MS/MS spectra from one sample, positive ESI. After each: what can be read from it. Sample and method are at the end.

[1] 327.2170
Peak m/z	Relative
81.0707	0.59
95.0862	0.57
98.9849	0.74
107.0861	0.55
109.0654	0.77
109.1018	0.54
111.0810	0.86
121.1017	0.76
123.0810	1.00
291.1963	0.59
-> C18H31O5+; most likely C18H30O5 as [M+H]+. No structure assigned. Estimated probability 0.94. Eluted at 14.1 min.
Fragment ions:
81.0707 C6H9+
95.0862 C7H11+
107.0861 C8H11+
109.0654 C7H9O+
109.1018 C8H13+
111.0810 C7H11O+
121.1017 C9H13+
123.0810 C8H11O+
291.1963 C18H27O3+

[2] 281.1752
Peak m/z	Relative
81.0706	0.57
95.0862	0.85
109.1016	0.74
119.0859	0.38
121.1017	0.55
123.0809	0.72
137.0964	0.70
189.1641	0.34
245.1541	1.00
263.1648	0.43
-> Ion formula C16H25O4+; adduct and structure open. Estimated probability 1.00. Eluted at 14.1 min.
Fragment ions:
81.0706 C6H9+
95.0862 C7H11+
109.1016 C8H13+
119.0859 C9H11+
121.1017 C9H13+
123.0809 C8H11O+
137.0964 C9H13O+
189.1641 C14H21+
245.1541 C16H21O2+
263.1648 C16H23O3+

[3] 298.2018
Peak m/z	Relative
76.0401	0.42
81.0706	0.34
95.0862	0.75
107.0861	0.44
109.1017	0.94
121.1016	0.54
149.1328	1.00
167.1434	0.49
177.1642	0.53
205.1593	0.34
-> Ion formula C16H28NO4+; adduct and structure open. Likely class: Carboxylic acids and derivatives. Estimated probability 1.00. Eluted at 14.2 min.
Fragment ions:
76.0401 C2H6NO2+
81.0706 C6H9+
95.0862 C7H11+
107.0861 C8H11+
109.1017 C8H13+
121.1016 C9H13+
149.1328 C11H17+
167.1434 C11H19O+
177.1642 C13H21+
205.1593 C14H21O+

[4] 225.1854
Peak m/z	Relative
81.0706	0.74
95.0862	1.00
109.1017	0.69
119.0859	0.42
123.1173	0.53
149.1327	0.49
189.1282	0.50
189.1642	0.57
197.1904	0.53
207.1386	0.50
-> Ion formula C14H25O2+; adduct and structure open. Estimated probability 1.00. Eluted at 14.1 min.
Fragment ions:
81.0706 C6H9+
95.0862 C7H11+
109.1017 C8H13+
119.0859 C9H11+
123.1173 C9H15+
149.1327 C11H17+
189.1642 C14H21+
197.1904 C13H25O+

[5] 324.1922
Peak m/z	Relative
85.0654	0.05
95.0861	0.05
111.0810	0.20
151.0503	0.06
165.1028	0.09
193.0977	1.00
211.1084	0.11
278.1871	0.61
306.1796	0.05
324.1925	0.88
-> C16H26N3O4+; most likely C16H25N3O4 as [M+H]+. No structure assigned. Likely class: Carboxylic acids and derivatives. Estimated probability 0.90. Eluted at 14.1 min.
Fragment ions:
85.0654 C5H9O+
95.0861 C7H11+
111.0810 C7H11O+
151.0503 C7H7N2O2+
165.1028 C9H13N2O+
193.0977 C10H13N2O2+
211.1084 C10H15N2O3+
278.1871 C15H24N3O2+
324.1925 C16H26N3O4+ precursor

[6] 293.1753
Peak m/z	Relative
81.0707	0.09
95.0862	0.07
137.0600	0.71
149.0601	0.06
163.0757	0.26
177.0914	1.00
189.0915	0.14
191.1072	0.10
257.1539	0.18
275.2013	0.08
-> C17H25O4+; most likely C17H24O4 as [M+H]+. No structure assigned. Estimated probability 0.95. Eluted at 14.2 min.
Fragment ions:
81.0707 C6H9+
95.0862 C7H11+
137.0600 C8H9O2+
149.0601 C9H9O2+
163.0757 C10H11O2+
177.0914 C11H13O2+
189.0915 C12H13O2+
191.1072 C12H15O2+
257.1539 C17H21O2+
Chance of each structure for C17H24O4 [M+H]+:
Cc1cc(O)cc2c1OC(C)(CCCC(C)C(=O)O)CC2: 0.22
Cc1cc(O)cc2c1OC(C)(CCC=C(CO)CO)CC2: 0.09
other: 0.69

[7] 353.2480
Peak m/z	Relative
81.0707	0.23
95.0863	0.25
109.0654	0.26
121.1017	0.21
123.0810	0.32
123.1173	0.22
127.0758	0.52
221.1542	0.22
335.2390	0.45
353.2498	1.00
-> Ion formula C24H33O2+; adduct and structure open. May be an in-source fragment. Estimated probability 0.98. Eluted at 14.1 min.
Fragment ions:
81.0707 C6H9+
95.0863 C7H11+
109.0654 C7H9O+
121.1017 C9H13+
123.0810 C8H11O+
123.1173 C9H15+
127.0758 C7H11O2+
221.1542 C14H21O2+
335.2390 C24H31O+
353.2498 C24H33O2+ precursor

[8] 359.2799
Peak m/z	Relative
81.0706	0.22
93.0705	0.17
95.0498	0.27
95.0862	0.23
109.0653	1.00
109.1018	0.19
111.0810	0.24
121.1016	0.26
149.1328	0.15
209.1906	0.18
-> C20H39O5+; most likely C20H38O5 as [M+H]+. No structure assigned. Estimated probability 0.90. Eluted at 14.1 min.
Fragment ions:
81.0706 C6H9+
93.0705 C7H9+
95.0498 C6H7O+
95.0862 C7H11+
109.0653 C7H9O+
109.1018 C8H13+
111.0810 C7H11O+
121.1016 C9H13+
149.1328 C11H17+
209.1906 C14H25O+

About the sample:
Source: Mus musculus
Acquired on: Q-Exactive
Study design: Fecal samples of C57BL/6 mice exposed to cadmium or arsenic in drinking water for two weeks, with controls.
Strain: C57BL/6
Material: feces
Time: 2 weeks exposure
Medium: drinking water
Method: nanoLC Q-Exactive positive DDA
Data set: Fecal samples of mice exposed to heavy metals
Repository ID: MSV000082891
